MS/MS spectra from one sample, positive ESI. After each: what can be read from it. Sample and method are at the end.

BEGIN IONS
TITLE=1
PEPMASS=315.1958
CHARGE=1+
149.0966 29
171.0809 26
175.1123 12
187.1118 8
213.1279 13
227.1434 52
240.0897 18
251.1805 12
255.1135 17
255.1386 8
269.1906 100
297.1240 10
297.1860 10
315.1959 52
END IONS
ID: Composition C20H27O3+; not identified further. RT 215 s.
Assigned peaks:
- 149.0966 = C10H13O+ (loss of C10H14O2)
- 171.0809 = C12H11O+ (loss of C8H16O2)
- 175.1123 = C12H15O+ (loss of C8H12O2)
- 187.1118 = C13H15O+ (loss of C7H12O2)
- 213.1279 = C15H17O+ (loss of C5H10O2)
- 227.1434 = C16H19O+ (loss of C4H8O2)
- 251.1805 = C19H23+ (loss of CH2O2 + H2O)
- 255.1386 = C17H19O2+ (loss of C3H8O)
- 269.1906 = C19H25O+ (loss of CH2O2)
- 297.1860 = C20H25O2+ (loss of H2O)
- 315.1959 = C20H27O3+ (precursor)

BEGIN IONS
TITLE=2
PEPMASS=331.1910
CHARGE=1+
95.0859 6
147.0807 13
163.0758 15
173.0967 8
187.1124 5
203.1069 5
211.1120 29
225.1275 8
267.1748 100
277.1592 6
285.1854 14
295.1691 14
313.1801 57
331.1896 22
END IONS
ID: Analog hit: 5,9-dimethyltetracyclo[11.2.1.0,.0,]hexadecane-5,14-dicarboxylic acid | CC1(C(=O)O)CCCC2(C)C3CCC4CC3(CCC12)CC4C(=O)O | [M+H-H2O]+ | delta +13.9793 | +O -H2. (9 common, 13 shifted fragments) Ion formula C20H27O4+. The scaffold is a hypothesis. RT 217 s.
Assigned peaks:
- 95.0859 = C7H11+
- 147.0807 = C10H11O+ (loss of C10H16O3)
- 173.0967 = C12H13O+ (loss of C8H14O3)
- 187.1124 = C13H15O+ (loss of C7H12O3)
- 203.1069 = C13H15O2+ (loss of C7H12O2)
- 211.1120 = C15H15O+ (loss of C5H12O3)
- 225.1275 = C16H17O+ (loss of C4H10O3)
- 267.1748 = C19H23O+ (loss of CH2O2 + H2O)
- 277.1592 = C20H21O+ (loss of 3 H2O)
- 285.1854 = C19H25O2+ (loss of CH2O2)
- 295.1691 = C20H23O2+ (loss of 2 H2O)
- 313.1801 = C20H25O3+ (loss of H2O)
- 331.1896 = C20H27O4+ (precursor)

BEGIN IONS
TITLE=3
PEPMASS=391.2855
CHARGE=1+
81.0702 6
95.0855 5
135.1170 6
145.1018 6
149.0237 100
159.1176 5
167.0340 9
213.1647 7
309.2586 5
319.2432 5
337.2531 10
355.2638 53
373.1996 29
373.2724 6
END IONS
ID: Composition C24H39O4+; not identified further. RT 218 s.
Assigned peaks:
- 81.0702 = C6H9+
- 95.0855 = C7H11+
- 135.1170 = C10H15+
- 145.1018 = C11H13+
- 149.0237 = C8H5O3+
- 159.1176 = C12H15+
- 167.0340 = C8H7O4+
- 213.1647 = C16H21+ (loss of C8H18O4)
- 309.2586 = C23H33+ (loss of CH6O4)
- 319.2432 = C24H31+ (loss of H8O4)
- 337.2531 = C24H33O+ (loss of 3 H2O)
- 355.2638 = C24H35O2+ (loss of 2 H2O)

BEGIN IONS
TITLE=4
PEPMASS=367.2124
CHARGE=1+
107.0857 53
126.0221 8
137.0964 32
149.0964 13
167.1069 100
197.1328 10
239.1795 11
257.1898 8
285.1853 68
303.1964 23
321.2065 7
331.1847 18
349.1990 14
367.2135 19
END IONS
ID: Composition C20H31O6+; not identified further. RT 204 s.
Assigned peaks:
- 107.0857 = C8H11+
- 137.0964 = C9H13O+
- 149.0964 = C10H13O+
- 167.1069 = C10H15O2+
- 197.1328 = C15H17+ (loss of C5H14O6)
- 239.1795 = C18H23+ (loss of C2H8O6)
- 257.1898 = C18H25O+ (loss of C2H6O5)
- 285.1853 = C19H25O2+ (loss of CH6O4)
- 303.1964 = C19H27O3+ (loss of CH2O2 + H2O)
- 321.2065 = C19H29O4+ (loss of CH2O2)
- 367.2135 = C20H31O6+ (precursor)

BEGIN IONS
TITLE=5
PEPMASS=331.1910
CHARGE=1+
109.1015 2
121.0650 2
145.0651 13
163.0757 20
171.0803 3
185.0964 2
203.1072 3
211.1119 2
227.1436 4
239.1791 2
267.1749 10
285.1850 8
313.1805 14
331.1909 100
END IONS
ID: Composition C20H27O4+; not identified further. RT 207 s.
Assigned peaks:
- 109.1015 = C8H13+
- 121.0650 = C8H9O+
- 145.0651 = C10H9O+ (loss of C10H18O3)
- 163.0757 = C10H11O2+ (loss of C10H16O2)
- 171.0803 = C12H11O+ (loss of C8H16O3)
- 185.0964 = C13H13O+ (loss of C7H14O3)
- 203.1072 = C13H15O2+ (loss of C7H12O2)
- 211.1119 = C15H15O+ (loss of C5H12O3)
- 227.1436 = C16H19O+ (loss of C4H8O3)
- 239.1791 = C18H23+ (loss of C2H4O4)
- 267.1749 = C19H23O+ (loss of CH2O2 + H2O)
- 285.1850 = C19H25O2+ (loss of CH2O2)
- 313.1805 = C20H25O3+ (loss of H2O)
- 331.1909 = C20H27O4+ (precursor)

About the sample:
Sample origin: Mus musculus
MS platform: Q Exactive
Sample metadata: material: feces
Study: IHCair BSH mouse fecal QE
MassIVE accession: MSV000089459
